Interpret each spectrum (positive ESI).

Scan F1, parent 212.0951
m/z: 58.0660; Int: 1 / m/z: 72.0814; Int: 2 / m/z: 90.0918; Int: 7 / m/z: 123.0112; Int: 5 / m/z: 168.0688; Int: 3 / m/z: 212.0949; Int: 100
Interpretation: Composition C7H18NO4S+; not identified further. Likely class: Organic sulfonic acids and derivatives. Retention 19.7 min. Energy setting: 35.
Annotated peaks: 58.0660: C3H8N+; 72.0814: C4H10N+; 90.0918: C4H12NO+; 123.0112: C3H7O3S+ loss of C4H11NO; 168.0688: C5H14NO3S+ loss of C2H4O; 212.0949: C7H18NO4S+ (precursor)

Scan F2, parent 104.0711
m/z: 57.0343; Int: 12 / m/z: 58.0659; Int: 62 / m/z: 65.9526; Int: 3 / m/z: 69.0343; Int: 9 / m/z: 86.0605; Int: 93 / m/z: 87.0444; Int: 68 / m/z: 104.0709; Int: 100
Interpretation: C4H10NO2+; most likely C4H9NO2 as [M+H]+. No structure assigned. Retention 19.7 min. Energy setting: 35.
Annotated peaks: 57.0343: C3H5O+ loss of CH5NO; 58.0659: C3H8N+ loss of CH2O2; 69.0343: C4H5O+ loss of H2O + NH3; 86.0605: C4H8NO+ loss of H2O; 87.0444: C4H7O2+ loss of NH3; 104.0709: C4H10NO2+ (precursor)
Ranked candidates for C4H9NO2 [M+H]+: gamma-Aminobutyric acid, NCCCC(=O)O 19%; something else 81%

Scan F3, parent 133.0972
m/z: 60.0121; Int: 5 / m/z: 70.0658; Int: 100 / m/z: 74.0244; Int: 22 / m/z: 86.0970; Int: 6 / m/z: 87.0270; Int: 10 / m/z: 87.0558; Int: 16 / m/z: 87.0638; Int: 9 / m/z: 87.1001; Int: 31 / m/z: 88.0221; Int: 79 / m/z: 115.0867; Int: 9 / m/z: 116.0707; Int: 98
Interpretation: C5H13N2O2+; most likely C5H12N2O2 as [M+H]+. No structure assigned. Retention 19.8 min. Energy setting: 35.
Annotated peaks: 70.0658: C4H8N+ loss of CH5NO2; 74.0244: C2H4NO2+ loss of C3H9N; 87.0558: C3H7N2O+ loss of C2H6O; 115.0867: C5H11N2O+ loss of H2O; 116.0707: C5H10NO2+ loss of NH3
Ranked candidates for C5H12N2O2 [M+H]+: Ornithine, NCCCC(N)C(=O)O 26%; something else 74%

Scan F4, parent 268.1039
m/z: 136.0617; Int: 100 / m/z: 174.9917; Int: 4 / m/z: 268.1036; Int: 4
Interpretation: Composition C10H14N5O4+; not identified further. Retention 19.8 min. Energy setting: 35.
Annotated peaks: 136.0617: C5H6N5+; 268.1036: C10H14N5O4+ (precursor)
Ranked candidates for C10H13N5O4 [M+H]+: 2-(hydroxymethyl)-5-(2-imino-1H-purin-9-yl)oxolane-3,4-diol, N=c1nc2c(c[nH]1)ncn2C1OC(CO)C(O)C1O 6%; Adenosine, Nc1ncnc2c1ncn2C1OC(CO)C(O)C1O 4%; something else 90%

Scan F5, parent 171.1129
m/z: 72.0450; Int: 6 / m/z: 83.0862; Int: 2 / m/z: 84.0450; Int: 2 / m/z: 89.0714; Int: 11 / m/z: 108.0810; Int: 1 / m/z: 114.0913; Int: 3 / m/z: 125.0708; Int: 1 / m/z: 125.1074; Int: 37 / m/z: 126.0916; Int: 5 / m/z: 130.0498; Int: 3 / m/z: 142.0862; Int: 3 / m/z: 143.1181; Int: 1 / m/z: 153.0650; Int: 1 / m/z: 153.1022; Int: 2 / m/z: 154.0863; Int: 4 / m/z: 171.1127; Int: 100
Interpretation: Composition C8H15N2O2+; not identified further. Retention 19.8 min. Energy setting: 35.
Annotated peaks: 72.0450: C3H6NO+ loss of C5H9NO; 83.0862: C6H11+ loss of C2H4N2O2; 84.0450: C4H6NO+ loss of C4H9NO; 89.0714: C3H9N2O+ loss of C5H6O; 114.0913: C6H12NO+ loss of C2H3NO; 125.1074: C7H13N2+ loss of CH2O2; 126.0916: C7H12NO+ loss of CH3NO; 142.0862: C7H12NO2+ loss of CH3N; 153.1022: C8H13N2O+ loss of H2O; 154.0863: C8H12NO2+ loss of NH3; 171.1127: C8H15N2O2+ (precursor)

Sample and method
Sample origin: Saccharomyces cerevisiae
Instrument: Thermo Q Exactive Orbitrap
Preparation in this study: Cells washed with ammonium acetate, extracted in 80% methanol at -80C, dried and reconstituted in 50% acetonitrile; HILIC (ZIC-pHILIC, pH 9.7) on Vanquish UHPLC with Q Exactive, polarity switching, full scan 70-1000.
Extract: 80% methanol
Genotype: histone H3 H113N mutant
Medium: yeast Synthetic Complete Medium
Material: yeast cells
Dataset: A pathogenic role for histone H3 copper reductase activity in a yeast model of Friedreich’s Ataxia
